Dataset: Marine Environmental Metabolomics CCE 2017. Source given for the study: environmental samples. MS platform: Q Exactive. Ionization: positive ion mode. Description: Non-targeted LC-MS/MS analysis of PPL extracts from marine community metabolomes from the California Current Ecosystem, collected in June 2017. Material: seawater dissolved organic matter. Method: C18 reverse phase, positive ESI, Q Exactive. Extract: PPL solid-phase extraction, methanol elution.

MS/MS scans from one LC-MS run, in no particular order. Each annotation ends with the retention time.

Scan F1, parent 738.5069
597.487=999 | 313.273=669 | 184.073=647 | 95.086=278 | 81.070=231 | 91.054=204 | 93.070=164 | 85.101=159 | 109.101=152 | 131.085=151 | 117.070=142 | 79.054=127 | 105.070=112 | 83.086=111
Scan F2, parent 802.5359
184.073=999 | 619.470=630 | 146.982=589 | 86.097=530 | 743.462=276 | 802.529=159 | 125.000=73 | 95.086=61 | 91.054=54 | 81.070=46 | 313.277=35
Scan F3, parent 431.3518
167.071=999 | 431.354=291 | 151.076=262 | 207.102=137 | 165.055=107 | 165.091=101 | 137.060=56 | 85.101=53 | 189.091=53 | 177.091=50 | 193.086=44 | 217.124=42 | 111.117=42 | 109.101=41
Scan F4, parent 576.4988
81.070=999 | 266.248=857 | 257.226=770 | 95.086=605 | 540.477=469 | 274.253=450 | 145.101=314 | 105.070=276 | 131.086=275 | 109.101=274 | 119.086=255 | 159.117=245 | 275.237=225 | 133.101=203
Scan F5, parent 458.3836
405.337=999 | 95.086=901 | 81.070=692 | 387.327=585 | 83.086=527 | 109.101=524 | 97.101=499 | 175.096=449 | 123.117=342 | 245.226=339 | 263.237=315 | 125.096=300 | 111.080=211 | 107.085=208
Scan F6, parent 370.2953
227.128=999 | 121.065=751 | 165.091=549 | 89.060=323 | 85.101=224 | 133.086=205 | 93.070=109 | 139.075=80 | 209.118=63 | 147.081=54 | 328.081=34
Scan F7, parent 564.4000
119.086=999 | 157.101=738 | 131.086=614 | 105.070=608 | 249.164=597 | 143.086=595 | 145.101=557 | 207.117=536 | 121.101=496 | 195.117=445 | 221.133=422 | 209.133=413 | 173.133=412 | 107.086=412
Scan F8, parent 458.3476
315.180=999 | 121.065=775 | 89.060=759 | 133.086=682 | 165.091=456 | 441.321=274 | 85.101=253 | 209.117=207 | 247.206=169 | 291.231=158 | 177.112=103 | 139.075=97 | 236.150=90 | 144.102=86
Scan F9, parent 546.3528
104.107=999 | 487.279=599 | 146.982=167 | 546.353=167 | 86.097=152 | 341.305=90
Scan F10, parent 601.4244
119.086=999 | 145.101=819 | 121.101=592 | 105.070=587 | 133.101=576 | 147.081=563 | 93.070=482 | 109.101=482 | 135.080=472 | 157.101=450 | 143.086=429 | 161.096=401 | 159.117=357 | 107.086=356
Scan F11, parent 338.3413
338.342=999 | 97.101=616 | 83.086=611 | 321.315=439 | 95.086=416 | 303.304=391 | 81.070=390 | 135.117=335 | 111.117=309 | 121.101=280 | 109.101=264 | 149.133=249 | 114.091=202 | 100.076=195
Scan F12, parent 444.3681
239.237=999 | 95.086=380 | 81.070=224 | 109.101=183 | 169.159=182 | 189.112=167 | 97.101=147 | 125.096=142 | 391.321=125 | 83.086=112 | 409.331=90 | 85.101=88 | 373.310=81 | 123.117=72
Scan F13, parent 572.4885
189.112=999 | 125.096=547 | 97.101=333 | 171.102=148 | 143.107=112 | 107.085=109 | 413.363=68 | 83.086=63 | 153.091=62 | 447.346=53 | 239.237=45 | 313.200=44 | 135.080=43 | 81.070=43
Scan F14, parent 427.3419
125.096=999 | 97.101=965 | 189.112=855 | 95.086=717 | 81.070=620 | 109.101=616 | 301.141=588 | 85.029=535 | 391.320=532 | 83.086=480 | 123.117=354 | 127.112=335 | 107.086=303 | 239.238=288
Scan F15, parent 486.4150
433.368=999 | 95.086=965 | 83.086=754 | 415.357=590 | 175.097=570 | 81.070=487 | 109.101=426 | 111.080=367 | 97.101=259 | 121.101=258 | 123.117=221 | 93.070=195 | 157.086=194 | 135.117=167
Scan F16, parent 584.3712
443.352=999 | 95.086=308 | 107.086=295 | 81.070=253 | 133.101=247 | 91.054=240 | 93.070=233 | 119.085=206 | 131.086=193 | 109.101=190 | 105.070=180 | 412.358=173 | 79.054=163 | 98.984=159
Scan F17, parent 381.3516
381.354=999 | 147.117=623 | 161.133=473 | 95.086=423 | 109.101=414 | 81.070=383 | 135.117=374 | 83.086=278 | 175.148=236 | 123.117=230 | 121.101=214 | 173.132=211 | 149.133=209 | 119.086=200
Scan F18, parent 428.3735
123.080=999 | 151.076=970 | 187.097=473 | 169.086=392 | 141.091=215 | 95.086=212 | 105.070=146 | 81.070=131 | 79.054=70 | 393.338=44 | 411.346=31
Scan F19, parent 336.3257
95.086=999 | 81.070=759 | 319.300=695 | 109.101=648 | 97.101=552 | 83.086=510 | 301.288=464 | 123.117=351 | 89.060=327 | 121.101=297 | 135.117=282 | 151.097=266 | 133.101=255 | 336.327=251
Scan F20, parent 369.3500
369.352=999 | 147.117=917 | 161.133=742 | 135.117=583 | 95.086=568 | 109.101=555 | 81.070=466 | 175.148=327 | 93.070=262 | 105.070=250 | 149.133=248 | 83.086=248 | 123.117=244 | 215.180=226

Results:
F1 (738.5069): Composition C41H73NO8P+; not identified further. Retention time: 10.8 min.
Assigned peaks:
m/z 597.487 C39H65O4+
m/z 313.273 C19H37O3+
m/z 184.073 C5H15NO4P+
m/z 131.085 C10H11+
m/z 117.070 C9H9+
m/z 109.101 C8H13+
m/z 105.070 C8H9+
m/z 95.086 C7H11+
m/z 93.070 C7H9+
m/z 91.054 C7H7+
m/z 85.101 C6H13+
m/z 83.086 C6H11+
m/z 81.070 C6H9+
m/z 79.054 C6H7+
F2 (802.5359): Composition C44H78NNaO8P+; not identified further. Likely class: Glycerophospholipids. Retention time: 10.8 min.
Assigned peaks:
m/z 802.529 precursor
m/z 743.462 C41H69NaO8P+ loss of C3H9N
m/z 146.982 C2H5NaO4P+
m/z 95.086 C7H11+
m/z 91.054 C7H7+
m/z 86.097 C5H12N+
m/z 81.070 C6H9+
F3 (431.3518): Composition C28H47O3+; not identified further. Retention time: 11.4 min.
Assigned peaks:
m/z 431.354 precursor
m/z 207.102 C12H15O3+
m/z 193.086 C11H13O3+
m/z 189.091 C12H13O2+
m/z 177.091 C11H13O2+
m/z 167.071 C9H11O3+
m/z 165.091 C10H13O2+
m/z 165.055 C9H9O3+
m/z 151.076 C9H11O2+
m/z 137.060 C8H9O2+
m/z 111.117 C8H15+
m/z 109.101 C8H13+
m/z 85.101 C6H13+
F4 (576.4988): Composition C36H66NO4+; not identified further. Retention time: 11.3 min.
Assigned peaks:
m/z 540.477 C36H62NO2+ loss of 2 H2O
m/z 275.237 C19H31O+
m/z 274.253 C19H32N+
m/z 266.248 C17H32NO+
m/z 257.226 C19H29+
m/z 159.117 C12H15+
m/z 145.101 C11H13+
m/z 133.101 C10H13+
m/z 131.086 C10H11+
m/z 119.086 C9H11+
m/z 109.101 C8H13+
m/z 105.070 C8H9+
m/z 95.086 C7H11+
m/z 81.070 C6H9+
F5 (458.3836): Tentative composition C26H52NO5+. Retention time: 11.3 min.
Assigned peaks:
m/z 405.337 C26H45O3+ loss of 2 H2O + NH3
m/z 387.327 C26H43O2+ loss of H9NO3
m/z 245.226 C18H29+
m/z 175.096 C8H15O4+
m/z 125.096 C8H13O+
m/z 123.117 C9H15+
m/z 111.080 C7H11O+
m/z 109.101 C8H13+
m/z 107.085 C8H11+
m/z 97.101 C7H13+
m/z 95.086 C7H11+
m/z 83.086 C6H11+
m/z 81.070 C6H9+
F6 (370.2953): Likely formula C21H36O4 ([M+NH4]+, ion C21H40NO4+). Likely class: Phenol ethers. Retention time: 10.7 min.
Assigned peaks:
m/z 227.128 C12H19O4+
m/z 165.091 C10H13O2+
m/z 147.081 C10H11O+
m/z 139.075 C8H11O2+
m/z 121.065 C8H9O+
m/z 93.070 C7H9+
m/z 85.101 C6H13+
Chance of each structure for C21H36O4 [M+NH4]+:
CCCCCCC(C)(C)c1ccc(OCCOCCOCCO)cc1, p=29%
other, p=71%
F7 (564.4000): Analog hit: LPC 21:0 | [M+H]+ | delta -2.0157 | -H2. Formula C29H58NO7P, [M+H]+. The scaffold is a hypothesis. Retention time: 11.5 min.
Assigned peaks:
m/z 249.164 C19H21+
m/z 221.133 C17H17+
m/z 209.133 C16H17+
m/z 207.117 C16H15+
m/z 195.117 C15H15+
m/z 173.133 C13H17+
m/z 157.101 C12H13+
m/z 145.101 C11H13+
m/z 143.086 C11H11+
m/z 131.086 C10H11+
m/z 121.101 C9H13+
m/z 119.086 C9H11+
m/z 107.086 C8H11+
m/z 105.070 C8H9+
F8 (458.3476): Composition C25H48NO6+; not identified further. Likely class: Benzene and substituted derivatives. Retention time: 10.7 min.
Assigned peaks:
m/z 441.321 C25H45O6+ loss of NH3
m/z 315.180 C16H27O6+
m/z 247.206 C17H27O+
m/z 236.150 C10H22NO5+
m/z 209.117 C12H17O3+
m/z 165.091 C10H13O2+
m/z 139.075 C8H11O2+
m/z 121.065 C8H9O+
m/z 85.101 C6H13+
F9 (546.3528): LPC 18:0, C26H54NO7P, [M+Na]+ (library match). Retention time: 10.8 min.
Assigned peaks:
m/z 546.353 precursor
m/z 487.279 C23H45NaO7P+ loss of C3H9N
m/z 341.305 C21H41O3+
m/z 146.982 C2H5NaO4P+
m/z 104.107 C5H14NO+
m/z 86.097 C5H12N+
F10 (601.4244): Composition C40H57O4+; not identified further. Likely class: Prenol lipids. Retention time: 11.1 min.
Assigned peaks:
m/z 161.096 C11H13O+
m/z 159.117 C12H15+
m/z 157.101 C12H13+
m/z 147.081 C10H11O+
m/z 145.101 C11H13+
m/z 143.086 C11H11+
m/z 135.080 C9H11O+
m/z 133.101 C10H13+
m/z 121.101 C9H13+
m/z 119.086 C9H11+
m/z 109.101 C8H13+
m/z 107.086 C8H11+
m/z 105.070 C8H9+
m/z 93.070 C7H9+
F11 (338.3413): Composition C22H44NO+; not identified further. Likely class: Fatty Acyls. Retention time: 12.5 min.
Assigned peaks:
m/z 338.342 precursor
m/z 321.315 C22H41O+ loss of NH3
m/z 303.304 C22H39+ loss of H2O + NH3
m/z 149.133 C11H17+
m/z 135.117 C10H15+
m/z 121.101 C9H13+
m/z 114.091 C6H12NO+
m/z 111.117 C8H15+
m/z 109.101 C8H13+
m/z 100.076 C5H10NO+
m/z 97.101 C7H13+
m/z 95.086 C7H11+
m/z 83.086 C6H11+
m/z 81.070 C6H9+
F12 (444.3681): Composition C25H50NO5+; not identified further. Retention time: 11.1 min.
Assigned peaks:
m/z 409.331 C25H45O4+ loss of H2O + NH3
m/z 391.321 C25H43O3+ loss of 2 H2O + NH3
m/z 373.310 C25H41O2+ loss of H9NO3
m/z 239.237 C16H31O+
m/z 189.112 C9H17O4+
m/z 169.159 C11H21O+
m/z 125.096 C8H13O+
m/z 123.117 C9H15+
m/z 109.101 C8H13+
m/z 97.101 C7H13+
m/z 95.086 C7H11+
m/z 85.101 C6H13+
m/z 83.086 C6H11+
m/z 81.070 C6H9+
F13 (572.4885): Likely formula C33H62O6 ([M+NH4]+, ion C33H66NO6+). Retention time: 11.6 min.
Assigned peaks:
m/z 413.363 C25H49O4+
m/z 239.237 C16H31O+
m/z 189.112 C9H17O4+
m/z 171.102 C9H15O3+
m/z 153.091 C9H13O2+
m/z 143.107 C8H15O2+
m/z 135.080 C9H11O+
m/z 125.096 C8H13O+
m/z 107.085 C8H11+
m/z 97.101 C7H13+
m/z 83.086 C6H11+
m/z 81.070 C6H9+
F14 (427.3419): Likely formula C25H46O5 ([M+H]+, ion C25H47O5+). Retention time: 11.1 min.
Assigned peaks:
m/z 391.320 C25H43O3+ loss of 2 H2O
m/z 239.238 C16H31O+
m/z 189.112 C9H17O4+
m/z 127.112 C8H15O+
m/z 125.096 C8H13O+
m/z 123.117 C9H15+
m/z 109.101 C8H13+
m/z 107.086 C8H11+
m/z 97.101 C7H13+
m/z 95.086 C7H11+
m/z 85.029 C4H5O2+
m/z 83.086 C6H11+
m/z 81.070 C6H9+
F15 (486.4150): Composition C28H56NO5+; not identified further. Retention time: 11.8 min.
Assigned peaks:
m/z 433.368 C28H49O3+ loss of 2 H2O + NH3
m/z 415.357 C28H47O2+ loss of H9NO3
m/z 175.097 C8H15O4+
m/z 157.086 C8H13O3+
m/z 135.117 C10H15+
m/z 123.117 C9H15+
m/z 121.101 C9H13+
m/z 111.080 C7H11O+
m/z 109.101 C8H13+
m/z 97.101 C7H13+
m/z 95.086 C7H11+
m/z 93.070 C7H9+
m/z 83.086 C6H11+
m/z 81.070 C6H9+
F16 (584.3712): Lipid LPE 26:5 (C31H54NO7P, [M+H]+); chains and positions are not fixed. Retention time: 10.8 min.
Assigned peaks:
m/z 443.352 C29H47O3+
m/z 412.358 C28H46NO+
m/z 133.101 C10H13+
m/z 131.086 C10H11+
m/z 119.085 C9H11+
m/z 109.101 C8H13+
m/z 107.086 C8H11+
m/z 105.070 C8H9+
m/z 98.984 H4O4P+
m/z 95.086 C7H11+
m/z 93.070 C7H9+
m/z 91.054 C7H7+
m/z 81.070 C6H9+
m/z 79.054 C6H7+
F17 (381.3516): Composition C28H45+; not identified further. Likely class: Steroids and steroid derivatives. Retention time: 12.3 min.
Assigned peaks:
m/z 381.354 precursor
m/z 175.148 C13H19+
m/z 173.132 C13H17+
m/z 161.133 C12H17+
m/z 149.133 C11H17+
m/z 147.117 C11H15+
m/z 135.117 C10H15+
m/z 123.117 C9H15+
m/z 121.101 C9H13+
m/z 119.086 C9H11+
m/z 109.101 C8H13+
m/z 95.086 C7H11+
m/z 83.086 C6H11+
m/z 81.070 C6H9+
F18 (428.3735): Composition C25H50NO4+; not identified further. Retention time: 12.2 min.
Assigned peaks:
m/z 393.338 C25H45O3+ loss of H2O + NH3
m/z 187.097 C9H15O4+
m/z 169.086 C9H13O3+
m/z 151.076 C9H11O2+
m/z 141.091 C8H13O2+
m/z 123.080 C8H11O+
m/z 105.070 C8H9+
m/z 95.086 C7H11+
m/z 81.070 C6H9+
m/z 79.054 C6H7+
F19 (336.3257): Likely formula C22H41NO ([M+H]+, ion C22H42NO+). Retention time: 10.9 min.
Assigned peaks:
m/z 336.327 precursor
m/z 319.300 C22H39O+ loss of NH3
m/z 301.288 C22H37+ loss of H2O + NH3
m/z 135.117 C10H15+
m/z 133.101 C10H13+
m/z 123.117 C9H15+
m/z 121.101 C9H13+
m/z 109.101 C8H13+
m/z 97.101 C7H13+
m/z 95.086 C7H11+
m/z 83.086 C6H11+
m/z 81.070 C6H9+
F20 (369.3500): Composition C27H45+; not identified further. Likely class: Steroids and steroid derivatives. Retention time: 11.2 min.
Assigned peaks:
m/z 369.352 precursor
m/z 215.180 C16H23+
m/z 175.148 C13H19+
m/z 161.133 C12H17+
m/z 149.133 C11H17+
m/z 147.117 C11H15+
m/z 135.117 C10H15+
m/z 123.117 C9H15+
m/z 109.101 C8H13+
m/z 105.070 C8H9+
m/z 95.086 C7H11+
m/z 93.070 C7H9+
m/z 83.086 C6H11+
m/z 81.070 C6H9+
